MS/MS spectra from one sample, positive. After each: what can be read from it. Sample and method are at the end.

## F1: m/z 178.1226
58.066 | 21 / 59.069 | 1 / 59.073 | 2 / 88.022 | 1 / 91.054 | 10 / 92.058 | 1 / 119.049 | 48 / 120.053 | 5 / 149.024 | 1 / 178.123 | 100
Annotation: Ion formula C11H16NO+; adduct and structure open. RT = 282 s.
Annotated peaks: m/z 178.123 C11H16NO+ (precursor) | m/z 119.049 C8H7O+ (C3H9N lost) | m/z 91.054 C7H7+ (C4H9NO lost) | m/z 58.066 C3H8N+
Chance of each structure for C11H16NO [M]+: (3-formylphenyl)methyl-trimethylazanium, C[N+](C)(C)Cc1cccc(C=O)c1: 34% | (2-formylphenyl)methyl-trimethylazanium, C[N+](C)(C)Cc1ccccc1C=O: 27% | trimethyl(phenacyl)azanium, C[N+](C)(C)CC(=O)c1ccccc1: 16% | (4-formylphenyl)methyl-trimethylazanium, C[N+](C)(C)Cc1ccc(C=O)cc1: 4% | other: 19%

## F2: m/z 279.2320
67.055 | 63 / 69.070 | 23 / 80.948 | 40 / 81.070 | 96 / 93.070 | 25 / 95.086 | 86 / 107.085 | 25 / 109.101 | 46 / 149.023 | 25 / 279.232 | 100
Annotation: Ion formula C18H31O2+; adduct and structure open. Likely class: Fatty Acyls. RT = 293 s.
Annotated peaks: m/z 279.232 C18H31O2+ (precursor) | m/z 109.101 C8H13+ | m/z 107.085 C8H11+ | m/z 95.086 C7H11+ | m/z 93.070 C7H9+ | m/z 81.070 C6H9+ | m/z 69.070 C5H9+ | m/z 67.055 C5H7+

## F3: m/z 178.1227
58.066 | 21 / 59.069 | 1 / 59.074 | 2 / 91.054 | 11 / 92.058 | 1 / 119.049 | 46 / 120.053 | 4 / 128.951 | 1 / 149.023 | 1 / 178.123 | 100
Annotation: Ion formula C11H16NO+; adduct and structure open. RT = 271 s.
Annotated peaks: m/z 178.123 C11H16NO+ (precursor) | m/z 119.049 C8H7O+ (C3H9N lost) | m/z 91.054 C7H7+ (C4H9NO lost) | m/z 58.066 C3H8N+
Chance of each structure for C11H16NO [M]+: (3-formylphenyl)methyl-trimethylazanium, C[N+](C)(C)Cc1cccc(C=O)c1: 34% | (2-formylphenyl)methyl-trimethylazanium, C[N+](C)(C)Cc1ccccc1C=O: 27% | trimethyl(phenacyl)azanium, C[N+](C)(C)CC(=O)c1ccccc1: 16% | (4-formylphenyl)methyl-trimethylazanium, C[N+](C)(C)Cc1ccc(C=O)cc1: 4% | other: 19%

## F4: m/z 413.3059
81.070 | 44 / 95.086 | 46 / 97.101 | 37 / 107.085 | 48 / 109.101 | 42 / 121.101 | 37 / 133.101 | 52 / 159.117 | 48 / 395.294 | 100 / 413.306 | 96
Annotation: Ion formula C27H41O3+; adduct and structure open. Likely class: Steroids and steroid derivatives. RT = 253 s.
Annotated peaks: m/z 413.306 C27H41O3+ (precursor) | m/z 395.294 C27H39O2+ (H2O lost) | m/z 159.117 C12H15+ | m/z 133.101 C10H13+ | m/z 121.101 C9H13+ | m/z 109.101 C8H13+ | m/z 107.085 C8H11+ | m/z 97.101 C7H13+ | m/z 95.086 C7H11+ | m/z 81.070 C6H9+

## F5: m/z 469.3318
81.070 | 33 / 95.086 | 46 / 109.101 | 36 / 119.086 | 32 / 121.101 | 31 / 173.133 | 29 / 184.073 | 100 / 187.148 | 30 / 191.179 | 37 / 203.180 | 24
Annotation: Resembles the [M+H-H2O]+ spectrum of 3-O-acetyl-11-hydroxy-beta-boswellic acid (CC(=O)OC1CCC2(C)C(CCC3(C)C2C(O)C=C2C4C(C)C(C)CCC4(C)CCC23C)C1(C)C(=O)O, m/z 497.3625); the precursor differs by -C2H4. That gives C30H45O4+. Treat the relationship as a lead only. RT = 287 s.
Annotated peaks: m/z 203.180 C15H23+ | m/z 191.179 C14H23+ | m/z 187.148 C14H19+ | m/z 173.133 C13H17+ | m/z 121.101 C9H13+ | m/z 119.086 C9H11+ | m/z 109.101 C8H13+ | m/z 95.086 C7H11+ | m/z 81.070 C6H9+

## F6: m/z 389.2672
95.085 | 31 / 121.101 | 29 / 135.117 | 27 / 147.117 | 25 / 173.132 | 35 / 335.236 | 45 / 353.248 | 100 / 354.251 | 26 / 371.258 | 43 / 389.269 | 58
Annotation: Ion formula C24H37O4+; adduct and structure open. RT = 270 s.
Annotated peaks: m/z 389.269 C24H37O4+ (precursor) | m/z 371.258 C24H35O3+ (H2O lost) | m/z 353.248 C24H33O2+ (2 H2O lost) | m/z 335.236 C24H31O+ (3 H2O lost) | m/z 173.132 C13H17+ | m/z 147.117 C11H15+ | m/z 135.117 C10H15+ | m/z 121.101 C9H13+ | m/z 95.085 C7H11+

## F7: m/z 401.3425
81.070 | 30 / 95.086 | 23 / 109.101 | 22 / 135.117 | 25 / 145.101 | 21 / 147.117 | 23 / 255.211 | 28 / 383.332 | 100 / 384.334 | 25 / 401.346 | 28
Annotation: Ion formula C27H45O2+; adduct and structure open. RT = 272 s.
Annotated peaks: m/z 401.346 C27H45O2+ (precursor) | m/z 383.332 C27H43O+ (H2O lost) | m/z 255.211 C19H27+ | m/z 147.117 C11H15+ | m/z 145.101 C11H13+ | m/z 135.117 C10H15+ | m/z 109.101 C8H13+ | m/z 95.086 C7H11+ | m/z 81.070 C6H9+

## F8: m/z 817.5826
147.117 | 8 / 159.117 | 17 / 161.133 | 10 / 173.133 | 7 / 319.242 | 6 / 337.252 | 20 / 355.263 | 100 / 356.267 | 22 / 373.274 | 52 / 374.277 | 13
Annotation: Ion formula C48H81O10+; adduct and structure open. Likely class: Steroids and steroid derivatives. RT = 238 s.
Annotated peaks: m/z 373.274 C24H37O3+ | m/z 355.263 C24H35O2+ | m/z 337.252 C24H33O+ | m/z 319.242 C24H31+ | m/z 173.133 C13H17+ | m/z 161.133 C12H17+ | m/z 159.117 C12H15+ | m/z 147.117 C11H15+
Chance of each structure for C24H40O5 [2M+H]+: cholic acid, CC(CCC(=O)O)C1CCC2C3C(O)CC4CC(O)CCC4(C)C3CC(O)C12C: 30% | other: 70%

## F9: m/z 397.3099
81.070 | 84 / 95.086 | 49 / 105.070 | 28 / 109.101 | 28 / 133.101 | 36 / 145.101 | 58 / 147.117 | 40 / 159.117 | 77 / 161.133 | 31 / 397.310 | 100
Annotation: Ion formula C27H41O2+; adduct and structure open. RT = 277 s.
Annotated peaks: m/z 397.310 C27H41O2+ (precursor) | m/z 161.133 C12H17+ | m/z 159.117 C12H15+ | m/z 147.117 C11H15+ | m/z 145.101 C11H13+ | m/z 133.101 C10H13+ | m/z 109.101 C8H13+ | m/z 105.070 C8H9+ | m/z 95.086 C7H11+ | m/z 81.070 C6H9+

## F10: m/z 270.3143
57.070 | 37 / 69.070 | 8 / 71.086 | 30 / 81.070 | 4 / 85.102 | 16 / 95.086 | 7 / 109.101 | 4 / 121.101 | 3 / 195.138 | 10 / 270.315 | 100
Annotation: Ion formula C18H40N+; adduct and structure open. RT = 295 s.
Annotated peaks: m/z 270.315 C18H40N+ (precursor) | m/z 85.102 C6H13+ | m/z 71.086 C5H11+ | m/z 69.070 C5H9+ | m/z 57.070 C4H9+

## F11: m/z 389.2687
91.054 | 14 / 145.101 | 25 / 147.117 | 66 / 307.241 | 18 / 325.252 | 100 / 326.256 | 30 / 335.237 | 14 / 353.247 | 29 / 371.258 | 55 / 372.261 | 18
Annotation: Ion formula C24H37O4+; adduct and structure open. RT = 289 s.
Annotated peaks: m/z 371.258 C24H35O3+ (H2O lost) | m/z 353.247 C24H33O2+ (2 H2O lost) | m/z 335.237 C24H31O+ (3 H2O lost) | m/z 325.252 C23H33O+ (CH2O2 + H2O lost) | m/z 307.241 C23H31+ (CH6O4 lost) | m/z 147.117 C11H15+ | m/z 145.101 C11H13+ | m/z 91.054 C7H7+

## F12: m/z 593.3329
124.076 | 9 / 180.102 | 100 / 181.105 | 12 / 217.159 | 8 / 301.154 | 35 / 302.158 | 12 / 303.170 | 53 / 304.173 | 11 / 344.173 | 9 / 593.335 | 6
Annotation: Ion C33H45N4O6+, likely [M+H]+ of C33H44N4O6; structure open. RT = 245 s.
Annotated peaks: m/z 593.335 C33H45N4O6+ (precursor) | m/z 303.170 C17H23N2O3+ | m/z 301.154 C17H21N2O3+ | m/z 217.159 C15H21O+ | m/z 180.102 C10H14NO2+ | m/z 124.076 C7H10NO+
Chance of each structure for C33H44N4O6 [M+H]+: Urobilinogen, CCC1=C(C)C(Cc2[nH]c(Cc3[nH]c(CC4NC(=O)C(C)=C4CC)c(C)c3CCC(=O)O)c(CCC(=O)O)c2C)NC1=O: 47% | CCC1=C(C)C(Cc2[nH]c(Cc3[nH]c(CC4NC(=O)C(CC)=C4C)c(C)c3CCC(=O)O)c(CCC(=O)O)c2C)NC1=O: 14% | other: 39%

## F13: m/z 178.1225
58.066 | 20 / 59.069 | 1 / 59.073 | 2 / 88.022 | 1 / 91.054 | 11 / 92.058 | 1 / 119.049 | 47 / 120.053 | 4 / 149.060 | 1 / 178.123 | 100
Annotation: Ion formula C11H16NO+; adduct and structure open. RT = 292 s.
Annotated peaks: m/z 178.123 C11H16NO+ (precursor) | m/z 119.049 C8H7O+ (C3H9N lost) | m/z 91.054 C7H7+ (C4H9NO lost) | m/z 58.066 C3H8N+
Chance of each structure for C11H16NO [M]+: (3-formylphenyl)methyl-trimethylazanium, C[N+](C)(C)Cc1cccc(C=O)c1: 34% | (2-formylphenyl)methyl-trimethylazanium, C[N+](C)(C)Cc1ccccc1C=O: 27% | trimethyl(phenacyl)azanium, C[N+](C)(C)CC(=O)c1ccccc1: 16% | (4-formylphenyl)methyl-trimethylazanium, C[N+](C)(C)Cc1ccc(C=O)cc1: 4% | other: 19%

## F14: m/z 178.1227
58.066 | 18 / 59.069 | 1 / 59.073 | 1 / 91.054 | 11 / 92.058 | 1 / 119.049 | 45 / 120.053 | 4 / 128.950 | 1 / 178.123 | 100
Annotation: Ion formula C11H16NO+; adduct and structure open. RT = 239 s.
Annotated peaks: m/z 178.123 C11H16NO+ (precursor) | m/z 119.049 C8H7O+ (C3H9N lost) | m/z 91.054 C7H7+ (C4H9NO lost) | m/z 58.066 C3H8N+
Chance of each structure for C11H16NO [M]+: (3-formylphenyl)methyl-trimethylazanium, C[N+](C)(C)Cc1cccc(C=O)c1: 34% | (2-formylphenyl)methyl-trimethylazanium, C[N+](C)(C)Cc1ccccc1C=O: 27% | trimethyl(phenacyl)azanium, C[N+](C)(C)CC(=O)c1ccccc1: 16% | (4-formylphenyl)methyl-trimethylazanium, C[N+](C)(C)Cc1ccc(C=O)cc1: 4% | other: 19%

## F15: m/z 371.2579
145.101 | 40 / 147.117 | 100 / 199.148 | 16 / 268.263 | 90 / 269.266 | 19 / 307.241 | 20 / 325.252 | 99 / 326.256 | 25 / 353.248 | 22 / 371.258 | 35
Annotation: Ion formula C24H35O3+; adduct and structure open. May be an in-source fragment. RT = 288 s.
Annotated peaks: m/z 371.258 C24H35O3+ (precursor) | m/z 353.248 C24H33O2+ (H2O lost) | m/z 325.252 C23H33O+ (CH2O2 lost) | m/z 307.241 C23H31+ (CH2O2 + H2O lost) | m/z 199.148 C15H19+ | m/z 147.117 C11H15+ | m/z 145.101 C11H13+

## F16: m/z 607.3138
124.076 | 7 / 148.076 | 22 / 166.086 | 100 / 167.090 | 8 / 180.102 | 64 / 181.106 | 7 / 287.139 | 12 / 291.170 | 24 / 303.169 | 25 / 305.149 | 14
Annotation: Ion formula C33H43N4O7+; adduct and structure open. RT = 229 s.
Annotated peaks: m/z 305.149 C16H21N2O4+ | m/z 303.169 C17H23N2O3+ | m/z 291.170 C16H23N2O3+ | m/z 287.139 C16H19N2O3+ | m/z 180.102 C10H14NO2+ | m/z 166.086 C9H12NO2+ | m/z 148.076 C9H10NO+ | m/z 124.076 C7H10NO+

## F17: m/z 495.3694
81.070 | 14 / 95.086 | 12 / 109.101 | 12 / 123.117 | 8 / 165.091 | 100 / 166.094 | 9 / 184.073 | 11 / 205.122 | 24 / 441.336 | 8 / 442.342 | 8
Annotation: Ion C29H51O6+, likely [M+H]+ of C29H50O6; structure open. RT = 294 s.
Annotated peaks: m/z 441.336 C29H45O3+ (3 H2O lost) | m/z 205.122 C13H17O2+ | m/z 184.073 C9H12O4+• | m/z 165.091 C10H13O2+ | m/z 123.117 C9H15+ | m/z 109.101 C8H13+ | m/z 95.086 C7H11+ | m/z 81.070 C6H9+

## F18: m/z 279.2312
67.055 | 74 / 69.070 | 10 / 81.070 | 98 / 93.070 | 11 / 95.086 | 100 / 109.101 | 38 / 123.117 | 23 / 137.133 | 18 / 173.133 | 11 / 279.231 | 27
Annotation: Ion formula C18H31O2+; adduct and structure open. RT = 251 s.
Annotated peaks: m/z 279.231 C18H31O2+ (precursor) | m/z 137.133 C10H17+ | m/z 123.117 C9H15+ | m/z 109.101 C8H13+ | m/z 95.086 C7H11+ | m/z 93.070 C7H9+ | m/z 81.070 C6H9+ | m/z 69.070 C5H9+ | m/z 67.055 C5H7+

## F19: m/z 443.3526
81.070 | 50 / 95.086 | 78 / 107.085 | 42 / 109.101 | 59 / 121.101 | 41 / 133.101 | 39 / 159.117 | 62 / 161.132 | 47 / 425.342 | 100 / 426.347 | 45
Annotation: Ion formula C29H47O3+; adduct and structure open. RT = 302 s.
Annotated peaks: m/z 425.342 C29H45O2+ (H2O lost) | m/z 161.132 C12H17+ | m/z 159.117 C12H15+ | m/z 133.101 C10H13+ | m/z 121.101 C9H13+ | m/z 109.101 C8H13+ | m/z 107.085 C8H11+ | m/z 95.086 C7H11+ | m/z 81.070 C6H9+

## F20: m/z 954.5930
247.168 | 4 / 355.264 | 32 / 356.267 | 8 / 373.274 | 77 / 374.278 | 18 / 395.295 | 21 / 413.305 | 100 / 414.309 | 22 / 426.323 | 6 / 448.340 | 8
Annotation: Unknown. RT = 257 s

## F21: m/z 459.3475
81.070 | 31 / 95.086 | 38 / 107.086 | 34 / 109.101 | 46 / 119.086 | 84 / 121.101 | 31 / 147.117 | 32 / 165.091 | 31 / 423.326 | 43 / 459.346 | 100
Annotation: Ion C29H47O4+, likely [M+H]+ of C29H46O4; structure open. RT = 281 s.
Annotated peaks: m/z 459.346 C29H47O4+ (precursor) | m/z 423.326 C29H43O2+ (2 H2O lost) | m/z 165.091 C10H13O2+ | m/z 147.117 C11H15+ | m/z 121.101 C9H13+ | m/z 119.086 C9H11+ | m/z 109.101 C8H13+ | m/z 107.086 C8H11+ | m/z 95.086 C7H11+ | m/z 81.070 C6H9+

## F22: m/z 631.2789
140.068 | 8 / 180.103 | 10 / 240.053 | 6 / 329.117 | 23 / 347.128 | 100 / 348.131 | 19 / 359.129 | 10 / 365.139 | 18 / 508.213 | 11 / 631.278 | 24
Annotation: Unknown. RT = 270 s

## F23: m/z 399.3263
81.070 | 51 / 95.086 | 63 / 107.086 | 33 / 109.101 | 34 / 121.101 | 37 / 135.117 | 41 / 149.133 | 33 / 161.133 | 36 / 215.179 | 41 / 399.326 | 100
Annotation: Ion formula C27H43O2+; adduct and structure open. RT = 300 s.
Annotated peaks: m/z 399.326 C27H43O2+ (precursor) | m/z 215.179 C16H23+ | m/z 161.133 C12H17+ | m/z 149.133 C11H17+ | m/z 135.117 C10H15+ | m/z 121.101 C9H13+ | m/z 109.101 C8H13+ | m/z 107.086 C8H11+ | m/z 95.086 C7H11+ | m/z 81.070 C6H9+

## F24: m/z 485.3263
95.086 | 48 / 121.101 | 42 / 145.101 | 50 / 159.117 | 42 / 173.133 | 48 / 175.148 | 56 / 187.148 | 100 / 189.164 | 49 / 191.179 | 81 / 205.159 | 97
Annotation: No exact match. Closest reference: arjunic acid, CC1(C)CCC2(C(=O)O)CCC3(C)C(=CCC4C5(C)CC(O)C(O)C(C)(C)C5CCC43C)C2C1O ([M+H-H2O]+ 471.3469), shifted by +13.9793 (+O -H2). That gives C30H45O5+. Most simply CH2 oxidized to a carbonyl, position undetermined. The formula is firmer than the structure. RT = 248 s.
Annotated peaks: m/z 205.159 C14H21O+ | m/z 191.179 C14H23+ | m/z 189.164 C14H21+ | m/z 187.148 C14H19+ | m/z 175.148 C13H19+ | m/z 173.133 C13H17+ | m/z 159.117 C12H15+ | m/z 145.101 C11H13+ | m/z 121.101 C9H13+ | m/z 95.086 C7H11+

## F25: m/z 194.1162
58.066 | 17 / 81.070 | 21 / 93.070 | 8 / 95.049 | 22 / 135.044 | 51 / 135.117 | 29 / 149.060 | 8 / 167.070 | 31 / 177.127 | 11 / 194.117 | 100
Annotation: Ion formula C11H16NO2+; adduct and structure open. RT = 297 s.
Annotated peaks: m/z 194.117 C11H16NO2+ (precursor) | m/z 149.060 C9H9O2+ (C2H7N lost) | m/z 135.117 C10H15+ (CHNO2 lost) | m/z 135.044 C8H7O2+ (C3H9N lost) | m/z 95.049 C6H7O+ (C5H9NO lost) | m/z 93.070 C7H9+ | m/z 81.070 C6H9+ | m/z 58.066 C3H8N+

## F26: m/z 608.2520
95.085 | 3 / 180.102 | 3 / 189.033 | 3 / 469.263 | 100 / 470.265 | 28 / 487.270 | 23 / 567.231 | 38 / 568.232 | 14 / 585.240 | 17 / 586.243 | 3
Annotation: Unknown. RT = 262 s

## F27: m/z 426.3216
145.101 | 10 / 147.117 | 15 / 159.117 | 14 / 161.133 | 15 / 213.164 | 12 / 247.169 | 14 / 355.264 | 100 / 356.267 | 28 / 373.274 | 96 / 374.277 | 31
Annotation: [M+NH4]+ of cholic acid (C24H40O5); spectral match. CC(CCC(=O)O)C1CCC2C3C(O)CC4CC(O)CCC4(C)C3CC(O)C12C. RT = 255 s.
Annotated peaks: m/z 373.274 C24H37O3+ (2 H2O + NH3 lost) | m/z 355.264 C24H35O2+ (H9NO3 lost) | m/z 213.164 C16H21+ | m/z 161.133 C12H17+ | m/z 159.117 C12H15+ | m/z 147.117 C11H15+ | m/z 145.101 C11H13+

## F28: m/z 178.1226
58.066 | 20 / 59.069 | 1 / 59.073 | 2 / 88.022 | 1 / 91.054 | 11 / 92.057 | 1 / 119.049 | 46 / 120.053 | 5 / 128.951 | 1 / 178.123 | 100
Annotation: Ion formula C11H16NO+; adduct and structure open. Likely class: Benzene and substituted derivatives. RT = 249 s.
Annotated peaks: m/z 178.123 C11H16NO+ (precursor) | m/z 119.049 C8H7O+ (C3H9N lost) | m/z 91.054 C7H7+ (C4H9NO lost) | m/z 58.066 C3H8N+
Chance of each structure for C11H16NO [M]+: (3-formylphenyl)methyl-trimethylazanium, C[N+](C)(C)Cc1cccc(C=O)c1: 34% | (2-formylphenyl)methyl-trimethylazanium, C[N+](C)(C)Cc1ccccc1C=O: 27% | trimethyl(phenacyl)azanium, C[N+](C)(C)CC(=O)c1ccccc1: 16% | (4-formylphenyl)methyl-trimethylazanium, C[N+](C)(C)Cc1ccc(C=O)cc1: 4% | other: 19%

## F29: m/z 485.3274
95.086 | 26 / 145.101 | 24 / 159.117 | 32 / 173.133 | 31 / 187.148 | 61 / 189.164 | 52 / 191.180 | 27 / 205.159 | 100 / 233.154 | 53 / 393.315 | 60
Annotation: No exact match. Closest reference: arjunic acid, CC1(C)CCC2(C(=O)O)CCC3(C)C(=CCC4C5(C)CC(O)C(O)C(C)(C)C5CCC43C)C2C1O ([M+H-H2O]+ 471.3469), shifted by +13.9793 (+O -H2). Ion formula C30H45O5+. The formula is firmer than the structure. RT = 275 s.
Annotated peaks: m/z 205.159 C14H21O+ | m/z 191.180 C14H23+ | m/z 189.164 C14H21+ | m/z 187.148 C14H19+ | m/z 173.133 C13H17+ | m/z 159.117 C12H15+ | m/z 145.101 C11H13+ | m/z 95.086 C7H11+

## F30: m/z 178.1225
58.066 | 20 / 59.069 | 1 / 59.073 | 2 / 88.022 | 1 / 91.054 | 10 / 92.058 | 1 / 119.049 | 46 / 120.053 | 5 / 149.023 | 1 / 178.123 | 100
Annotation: Ion formula C11H16NO+; adduct and structure open. RT = 260 s.
Annotated peaks: m/z 178.123 C11H16NO+ (precursor) | m/z 119.049 C8H7O+ (C3H9N lost) | m/z 91.054 C7H7+ (C4H9NO lost) | m/z 58.066 C3H8N+
Chance of each structure for C11H16NO [M]+: (3-formylphenyl)methyl-trimethylazanium, C[N+](C)(C)Cc1cccc(C=O)c1: 34% | (2-formylphenyl)methyl-trimethylazanium, C[N+](C)(C)Cc1ccccc1C=O: 27% | trimethyl(phenacyl)azanium, C[N+](C)(C)CC(=O)c1ccccc1: 16% | (4-formylphenyl)methyl-trimethylazanium, C[N+](C)(C)Cc1ccc(C=O)cc1: 4% | other: 19%

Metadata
Sample origin: Mus musculus
Instrument: Q Exactive
Preparation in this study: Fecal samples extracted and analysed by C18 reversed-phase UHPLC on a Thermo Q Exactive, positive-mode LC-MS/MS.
Sample: method: C18 RP UHPLC, Q Exactive, positive mode; latitude and longitude as deposited: 42.06 N, 87.67 W; medium: high-fat diet; treatment: control (no sleep disruption); strain: C57BL/6N; material: feces; time: day 4 of sleep disruption
Project: ONR MouseStudy
